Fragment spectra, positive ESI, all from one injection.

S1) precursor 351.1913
70.065; 264 "C4H8N+"
72.081; 132 "C4H10N+"
84.081; 329 "C5H10N+"
86.097; 214 "C5H12N+"
116.071; 176 "C5H10NO2+"
120.081; 182 "C8H10N+"
124.075; 158 "C7H10NO+"
136.076; 101 "C8H10NO+"
138.092; 205 "C8H12NO+"
152.071; 197 "C8H10NO2+"
164.071; 344 "C9H10NO2+"
166.086; 99 "C9H12NO2+"
170.081; 108 "C8H12NO3+"
180.102; 129 "C10H14NO2+"
196.097; 311 "C10H14NO3+"
214.108; 223 "C10H16NO4+"
333.182; 142 "C18H25N2O4+"
351.191; 999 "precursor"
Identity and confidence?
Ion formula probably C18H27N2O5+. Confidence 0.80. Eluted at 3.1 min.

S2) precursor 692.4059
69.034; 123 "C4H5O+"
73.029; 44 "C3H5O2+"
73.065; 42 "C4H9O+"
81.034; 46 "C5H5O+"
83.049; 77 "C5H7O+"
87.044; 335 "C4H7O2+"
89.060; 999 "C4H9O2+"
95.049; 41 "C6H7O+"
99.044; 245 "C5H7O2+"
111.044; 164 "C6H7O2+"
125.060; 75 "C7H9O2+"
131.070; 50 "C6H11O3+"
133.086; 597 "C6H13O3+"
137.060; 43 "C8H9O2+"
155.070; 197 "C8H11O3+"
173.081; 78 "C8H13O4+"
177.112; 142 "C8H17O4+"
199.097; 43 "C10H15O4+"
Which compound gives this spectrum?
Likely formula C30H58O16 ([M+NH4]+, ion C30H62NO16+). Confidence 0.97. Eluted at 3.1 min.

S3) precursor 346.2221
70.065; 463 "C4H8N+"
72.081; 257 "C4H10N+"
81.034; 369 "C5H5O+"
84.081; 757 "C5H10N+"
85.029; 875 "C4H5O2+"
86.096; 707 "C5H12N+"
89.060; 426 "C4H9O2+"
116.071; 287 "C5H10NO2+"
124.076; 470 "C7H10NO+"
126.091; 256 "C7H12NO+"
139.112; 349 "C9H15O+"
154.123; 255 "C9H16NO+"
180.102; 676 "C10H14NO2+"
186.149; 254 "C10H20NO2+"
203.127; 588 "C10H19O4+"
328.120; 282
329.187; 365
346.221; 999 "precursor"
Annotation?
Lipid: CAR 10:1;O2 (C17H31NO6, [M+H]+). Eluted at 3.2 min.

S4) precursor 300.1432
70.065; 30
84.081; 53 "C5H10N+"
86.096; 31
116.071; 40 "C5H10NO2+"
137.096; 45 "C9H13O+"
154.123; 999 "C9H16NO+"
155.126; 53
166.123; 766 "C10H16NO+"
167.126; 41
194.118; 96 "C11H16NO2+"
208.133; 87 "C12H18NO2+"
210.149; 63 "C12H20NO2+"
236.128; 69 "C13H18NO3+"
238.143; 145 "C13H20NO3+"
254.139; 160 "C13H20NO4+"
264.123; 296 "C14H18NO4+"
282.133; 291 "C14H20NO5+"
300.144; 362 "precursor"
What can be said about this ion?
Likely formula C14H21NO6 ([M+H]+, ion C14H22NO6+). Confidence 0.82. Eluted at 3.2 min.

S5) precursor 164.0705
80.945; 49
84.063; 36
91.054; 37
93.070; 33
100.024; 75
116.966; 149
117.966; 49
118.035; 41
118.963; 49
136.076; 999 "C8H10NO+"
137.080; 51
139.982; 269
140.071; 37
140.982; 142
141.979; 170
144.081; 64
148.125; 198
164.070; 309 "precursor"
Identity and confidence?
The ion is C9H10NO2+. This ion alone may not settle the call. Confidence 0.97. Eluted at 3.2 min.

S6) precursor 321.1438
70.065; 75 "C4H8N+"
83.086; 46 "C6H11+"
84.081; 129 "C5H10N+"
86.096; 78 "C5H12N+"
108.081; 56 "C7H10N+"
124.076; 59 "C7H10NO+"
126.091; 78 "C7H12NO+"
136.076; 44 "C8H10NO+"
180.102; 138 "C10H14NO2+"
196.097; 204 "C10H14NO3+"
243.113; 209 "C14H15N2O2+"
257.128; 148 "C15H17N2O2+"
258.111; 267 "C15H16NO3+"
275.138; 59 "C15H19N2O3+"
285.123; 999 "C16H17N2O3+"
286.126; 75
303.134; 209 "C16H19N2O4+"
304.115; 77
Identity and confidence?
Likely formula C16H20N2O5 ([M+H]+, ion C16H21N2O5+). Confidence 0.85. Eluted at 3.3 min.

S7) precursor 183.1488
57.070; 129 "C4H9+"
72.081; 999 "C4H10N+"
73.084; 25
100.076; 146 "C5H10NO+"
113.964; 51
131.974; 24
156.138; 85 "C9H18NO+"
What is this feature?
The ion is C10H19N2O+. Confidence 1.00. Eluted at 3.3 min.

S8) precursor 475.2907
70.065; 674 "C4H8N+"
72.081; 118 "C4H10N+"
86.096; 25
120.081; 184 "C8H10N+"
172.133; 39
180.102; 27
183.149; 22
219.149; 105 "C13H19N2O+"
229.155; 999 "C11H21N2O3+"
230.158; 57
246.124; 34
247.146; 26
Identity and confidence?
The ion is C25H39N4O5+. Likely class: Polypeptides. Confidence 1.00. Eluted at 3.4 min.

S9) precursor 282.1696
83.049; 150 "C5H7O+"
83.085; 62 "C6H11+"
84.081; 251 "C5H10N+"
86.096; 101 "C5H12N+"
106.065; 399 "C7H8N+"
107.068; 368
117.070; 630 "C9H9+"
118.073; 891
119.077; 109
126.091; 61 "C7H12NO+"
154.123; 359 "C9H16NO+"
180.102; 151 "C10H14NO2+"
218.154; 114 "C14H20NO+"
246.148; 100 "C15H20NO2+"
251.146; 116
261.147; 112
263.147; 120
264.159; 999 "C15H22NO3+"
What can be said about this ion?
The ion is C15H24NO4+. Confidence 0.99. Eluted at 3.5 min.
Chance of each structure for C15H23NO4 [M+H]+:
ethyl 4-[bis(2-hydroxypropyl)amino]benzoate, CCOC(=O)c1ccc(N(CC(C)O)CC(C)O)cc1 (0.21)
other (0.79)

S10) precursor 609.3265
166.086; 46 "C9H12NO2+"
180.102; 124 "C10H14NO2+"
299.138; 184 "C17H19N2O3+"
301.154; 83 "C17H21N2O3+"
331.164; 96 "C18H23N2O4+"
343.166; 218 "C19H23N2O4+"
344.173; 184 "C19H24N2O4+•"
359.160; 390 "C19H23N2O5+"
360.166; 127
394.213; 69 "C23H28N3O3+"
438.203; 49 "C24H28N3O5+"
466.234; 999 "C26H32N3O5+"
467.240; 347
468.249; 209 "C26H34N3O5+"
484.246; 59
485.251; 47
591.318; 225 "C33H43N4O6+"
592.320; 57
Which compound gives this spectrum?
Likely formula C33H44N4O7 ([M+H]+, ion C33H45N4O7+). Likely class: Tetrapyrroles and derivatives. Confidence 0.94. Eluted at 3.6 min.

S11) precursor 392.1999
86.097; 32
92.049; 73 "C6H6N+"
108.044; 114 "C6H6NO+"
113.107; 55 "C6H13N2+"
120.081; 93 "C8H10N+"
129.070; 38
146.096; 59 "C10H12N+"
156.011; 999 "C6H6NO2S+"
157.015; 33
164.107; 43 "C10H14NO+"
200.143; 33
202.159; 57 "C14H20N+"
241.101; 220 "C11H17N2O2S+"
392.200; 219 "precursor"
Identity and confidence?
Likely formula C20H29N3O3S ([M+H]+, ion C20H30N3O3S+). Likely class: Benzene and substituted derivatives. Confidence 0.99. Eluted at 3.8 min.
Chance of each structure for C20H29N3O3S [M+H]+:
CC(C)CN(CC(O)C(N)Cc1ccccc1)S(=O)(=O)c1ccc(N)cc1 (0.51)
other (0.49)

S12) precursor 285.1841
81.070; 146 "C6H9+"
93.070; 178 "C7H9+"
95.086; 200 "C7H11+"
105.070; 160 "C8H9+"
107.086; 291 "C8H11+"
109.101; 138 "C8H13+"
131.086; 199 "C10H11+"
145.101; 190 "C11H13+"
157.101; 134 "C12H13+"
159.117; 124 "C12H15+"
183.117; 300 "C14H15+"
191.107; 125 "C12H15O2+"
197.132; 199 "C15H17+"
211.148; 225 "C16H19+"
229.122; 254 "C15H17O2+"
239.179; 845 "C18H23+"
267.174; 176 "C19H23O+"
285.185; 999 "precursor"
Identity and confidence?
The ion is C19H25O2+. Confidence 1.00. Eluted at 3.8 min.

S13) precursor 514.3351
89.060; 48
106.065; 133 "C7H8N+"
117.070; 201 "C9H9+"
124.112; 116 "C8H14N+"
260.144; 29
280.150; 999
281.154; 85
389.240; 824
390.243; 107
514.337; 28 "precursor"
Best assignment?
Putatively Maraviroc (C29H41F2N5O, [M+H]+): n1nc(C(C)C)n(C2CC3CCC(C2)N3CCC(NC(=O)C2CCC(F)(F)CC2)c2ccccc2)c1C. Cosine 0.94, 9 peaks. Eluted at 3.8 min.

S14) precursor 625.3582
83.086; 77 "C6H11+"
89.060; 227
133.086; 110
180.102; 310 "C10H14NO2+"
285.159; 89 "C17H21N2O2+"
299.138; 91 "C17H19N2O3+"
300.142; 131 "C12H20N4O5+•"
301.154; 320 "C17H21N2O3+"
329.151; 86 "C18H21N2O4+"
343.166; 325 "C19H23N2O4+"
344.173; 893 "C19H24N2O4+•"
345.176; 77
374.178; 79
467.237; 173
468.249; 999 "C26H34N3O5+"
469.253; 174
593.333; 498 "C33H45N4O6+"
594.337; 96
Annotation?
Likely formula C34H48N4O7 ([M+H]+, ion C34H49N4O7+). Likely class: Tetrapyrroles and derivatives. Confidence 0.94. Eluted at 3.9 min.

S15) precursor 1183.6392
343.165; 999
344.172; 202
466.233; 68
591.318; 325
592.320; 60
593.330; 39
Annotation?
Unassigned. Eluted at 3.9 min.

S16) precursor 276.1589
69.070; 24 "C5H9+"
70.065; 31 "C4H8N+"
81.070; 21 "C6H9+"
84.081; 25 "C5H10N+"
86.097; 164 "C5H12N+"
95.086; 18 "C7H11+"
109.100; 18
112.076; 43 "C6H10NO+"
116.070; 24 "C5H10NO2+"
123.044; 270 "C7H7O2+"
138.092; 81 "C8H12NO+"
149.059; 32 "C9H9O2+"
154.123; 39 "C9H16NO+"
157.050; 25
212.165; 200
221.153; 21 "C14H21O2+"
235.169; 71
276.159; 999 "precursor"
What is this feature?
Likely formula C16H21NO3 ([M+H]+, ion C16H22NO3+). Confidence 0.95. Eluted at 4.0 min.
Chance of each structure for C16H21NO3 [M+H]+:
O=C(C=CCCc1ccc(O)c(O)c1)N1CCCCC1 (in silico) (0.21)
other (0.79)

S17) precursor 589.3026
69.034; 331 "C4H5O+"
70.065; 134 "C4H8N+"
84.081; 185 "C5H10N+"
86.060; 248 "C4H8NO+"
86.097; 195 "C5H12N+"
113.060; 123 "C6H9O2+"
124.076; 115 "C7H10NO+"
180.102; 567 "C10H14NO2+"
299.140; 150 "C17H19N2O3+"
303.170; 152 "C17H23N2O3+"
333.183; 217 "C21H23N3O+•"
346.191; 401 "C22H24N3O+"
348.208; 405 "C22H26N3O+"
392.196; 115 "C23H26N3O3+"
406.214; 232 "C24H28N3O3+"
421.236; 171
464.218; 999 "C26H30N3O5+"
465.225; 629
What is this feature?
Likely formula C33H40N4O6 ([M+H]+, ion C33H41N4O6+). Confidence 0.92. Eluted at 4.0 min.
Chance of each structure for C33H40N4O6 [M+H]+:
CC=C1C(=Cc2[nH]c(C=C3N=C(CC4NC(=O)C(CC)=C4C)C(C)=C3CCC(=O)O)c(CCC(=O)O)c2C)NC(=O)C1C (in silico) (0.14)
other (0.86)

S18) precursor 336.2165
55.055; 32
60.081; 68 "C3H10N+"
79.054; 32
83.086; 26
85.029; 999 "C4H5O2+"
91.054; 47 "C7H7+"
98.006; 45
105.070; 78 "C8H9+"
108.044; 26
119.086; 30
133.102; 39
144.102; 30
147.117; 234 "C11H15+"
157.050; 63 "C7H9O4+"
164.070; 30
175.112; 78 "C12H15O+"
277.143; 111 "C16H21O4+"
336.217; 474 "precursor"
Identity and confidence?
The ion is C19H30NO4+. Likely class: Fatty Acyls. Confidence 1.00. Eluted at 4.0 min.

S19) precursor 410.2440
72.081; 84 "C4H10N+"
91.054; 344 "C7H7+"
105.070; 343 "C8H9+"
117.070; 239 "C9H9+"
129.070; 142 "C10H9+"
143.082; 596 "C6H11N2O2+"
146.096; 187 "C10H12N+"
155.086; 65 "C12H11+"
229.130; 80
233.133; 100 "C18H17+"
245.129; 64 "C14H17N2O2+"
250.159; 498 "C18H20N+"
251.141; 102 "C16H17N3+•"
346.228; 101 "C23H28N3+"
374.223; 115 "C24H28N3O+"
392.234; 999 "C24H30N3O2+"
393.237; 143
410.244; 600 "precursor"
Which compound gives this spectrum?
Ion formula probably C24H32N3O3+. Confidence 0.86. Eluted at 4.0 min.

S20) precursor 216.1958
55.055; 236 "C4H7+"
57.070; 176 "C4H9+"
69.070; 280 "C5H9+"
81.070; 386 "C6H9+"
83.086; 543 "C6H11+"
95.085; 237 "C7H11+"
97.028; 188
97.065; 212 "C6H9O+"
97.101; 405 "C7H13+"
107.086; 346 "C8H11+"
109.101; 148 "C8H13+"
111.080; 199 "C7H11O+"
121.101; 310 "C9H13+"
125.096; 167
163.148; 999 "C12H19+"
176.104; 384
181.159; 415 "C12H21O+"
198.185; 260 "C12H24NO+"
Best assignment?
The ion is C12H26NO2+. Confidence 1.00. Eluted at 4.1 min.

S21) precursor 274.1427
69.070; 37
84.081; 37
86.097; 170 "C5H12N+"
112.076; 85 "C6H10NO+"
115.054; 23
123.044; 126 "C7H7O2+"
133.065; 35
143.049; 23
147.044; 91 "C9H7O2+"
151.099; 27
152.107; 88 "C9H14NO+"
161.060; 107 "C10H9O2+"
171.044; 71 "C11H7O2+"
189.055; 959 "C11H9O3+"
190.058; 52
274.143; 999 "precursor"
Which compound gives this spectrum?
The ion is C16H20NO3+. Confidence 1.00. Eluted at 4.1 min.

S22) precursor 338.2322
60.081; 98 "C3H10N+"
79.054; 72 "C6H7+"
81.070; 23
85.028; 999 "C4H5O2+"
86.032; 21
93.070; 67 "C7H9+"
107.085; 50 "C8H11+"
121.101; 20
144.102; 24
149.132; 184 "C11H17+"
157.049; 23
177.128; 51 "C12H17O+"
180.102; 23
279.158; 283 "C16H23O4+"
338.232; 697 "precursor"
What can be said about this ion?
Lipid: CAR 12:3 (C19H31NO4, [M+H]+). Eluted at 4.3 min.

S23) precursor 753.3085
73.029; 84 "C3H5O2+"
89.060; 217
98.006; 430 "C4H4NS+"
116.016; 122 "C4H6NOS+"
133.086; 116
138.037; 123 "C7H8NS+"
155.027; 976 "C6H7N2OS+"
156.048; 132 "C7H10NOS+"
169.079; 273 "C8H13N2S+"
187.090; 732 "C8H15N2OS+"
195.059; 135 "C9H11N2OS+"
213.069; 468
250.159; 84
266.131; 141 "C13H20N3OS+"
284.142; 999
312.137; 417
426.185; 77
442.180; 192
Identity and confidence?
Likely formula C37H48N6O7S2 ([M+H]+, ion C37H49N6O7S2+). Confidence 0.98. Eluted at 4.5 min.

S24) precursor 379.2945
67.055; 98 "C5H7+"
72.081; 436 "C4H10N+"
81.070; 101 "C6H9+"
109.101; 52 "C8H13+"
147.080; 97 "C10H11O+"
151.075; 72 "C9H11O2+"
163.075; 88 "C10H11O2+"
175.075; 97 "C11H11O2+"
175.111; 53 "C12H15O+"
227.180; 66
245.190; 140 "C17H25O+"
255.174; 65
273.184; 112
290.211; 94 "C18H28NO2+"
344.258; 417 "C22H34NO2+"
361.285; 999 "C22H37N2O2+"
362.289; 117
379.296; 278 "precursor"
What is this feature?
Likely formula C22H38N2O3 ([M+H]+, ion C22H39N2O3+). Confidence 0.88. Eluted at 4.6 min.

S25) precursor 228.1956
55.055; 189 "C4H7+"
67.055; 287 "C5H7+"
69.070; 216 "C5H9+"
81.070; 420 "C6H9+"
83.086; 445 "C6H11+"
93.070; 118 "C7H9+"
95.086; 999 "C7H11+"
97.101; 292 "C7H13+"
109.101; 639 "C8H13+"
111.080; 93 "C7H11O+"
119.086; 191 "C9H11+"
123.117; 100 "C9H15+"
133.101; 203 "C10H13+"
147.117; 127 "C11H15+"
151.148; 117 "C11H19+"
175.148; 694 "C13H19+"
193.159; 305 "C13H21O+"
228.196; 126 "precursor"
Best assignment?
The ion is C13H26NO2+. Confidence 1.00. Eluted at 4.7 min.

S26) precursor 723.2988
72.081; 542 "C4H10N+"
98.006; 999 "C4H4NS+"
117.070; 152 "C9H9+"
120.081; 288 "C8H10N+"
138.037; 396 "C7H8NS+"
156.048; 173 "C7H10NOS+"
169.079; 352 "C8H13N2S+"
173.074; 193 "C7H13N2OS+"
181.043; 694 "C8H9N2OS+"
199.053; 944
250.159; 989
268.169; 219
270.126; 310
280.111; 145 "C13H18N3O2S+"
298.121; 242 "C13H20N3O3S+"
311.174; 203
365.168; 145
426.184; 607
What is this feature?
Likely formula C36H46N6O6S2 ([M+H]+, ion C36H47N6O6S2+). Confidence 0.94. Eluted at 4.8 min.
Chance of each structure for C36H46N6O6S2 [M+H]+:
CC(C)c1nc(CN(O)C(=O)NC(C(=O)NC(Cc2ccccc2)CC(O)C(Cc2ccccc2)NC(=O)OCc2cncs2)C(C)C)cs1 (0.22)
CC(C)C(NC(=O)NCc1csc(C(C)(C)O)n1)C(=O)NC(Cc1ccccc1)CC(O)C(Cc1ccccc1)NC(=O)OCc1cncs1 (in silico) (0.14)
other (0.64)

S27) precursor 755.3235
73.029; 36
89.060; 80
98.006; 129 "C4H4NS+"
120.081; 33
133.086; 41
138.037; 44 "C7H8NS+"
140.053; 836 "C7H10NS+"
158.063; 74 "C7H12NOS+"
169.079; 42 "C8H13N2S+"
171.095; 782 "C8H15N2S+"
195.059; 38
197.074; 999 "C9H13N2OS+"
198.077; 43
266.154; 44
268.148; 808 "C13H22N3OS+"
269.150; 49
296.142; 211
442.179; 43
Annotation?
The ion is C37H51N6O7S2+. Confidence 0.99. Eluted at 4.8 min.

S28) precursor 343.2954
67.055; 45 "C5H7+"
69.034; 373 "C4H5O+"
85.029; 155 "C4H5O2+"
91.925; 51
95.049; 259 "C6H7O+"
97.071; 30
97.101; 35
98.925; 32
105.033; 29
108.045; 34
113.060; 135 "C6H9O2+"
140.017; 41
156.012; 296
240.233; 999 "C15H30NO+"
241.236; 64
Annotation?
The ion is C19H39N2O3+. Confidence 0.91. Eluted at 5.0 min.

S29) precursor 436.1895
86.096; 38
92.049; 85 "C6H6N+"
108.044; 131 "C6H6NO+"
113.107; 55 "C6H13N2+"
120.081; 100 "C8H10N+"
129.070; 50 "C10H9+"
146.096; 59 "C10H12N+"
156.011; 999 "C6H6NO2S+"
157.015; 30
164.107; 43 "C10H14NO+"
200.143; 28
202.159; 63 "C14H20N+"
241.101; 200
392.200; 154 "C20H30N3O3S+"
393.203; 24
What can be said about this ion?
Likely formula C21H29N3O5S ([M+H]+, ion C21H30N3O5S+). Likely class: Benzene and substituted derivatives. Confidence 0.94. Eluted at 5.0 min.
Chance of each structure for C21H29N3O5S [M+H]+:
CC(C)CN(CC(O)C(Cc1ccccc1)NC(=O)O)S(=O)(=O)c1ccc(N)cc1 (0.62)
other (0.38)

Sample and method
Source: Homo sapiens
MS platform: Q Exactive
Material: stool
Method: C18 RP UHPLC positive, Q Exactive
Treatment: stored dry (no buffer)
Data set: Neurogerm Core buffer-stored samples.
Tags: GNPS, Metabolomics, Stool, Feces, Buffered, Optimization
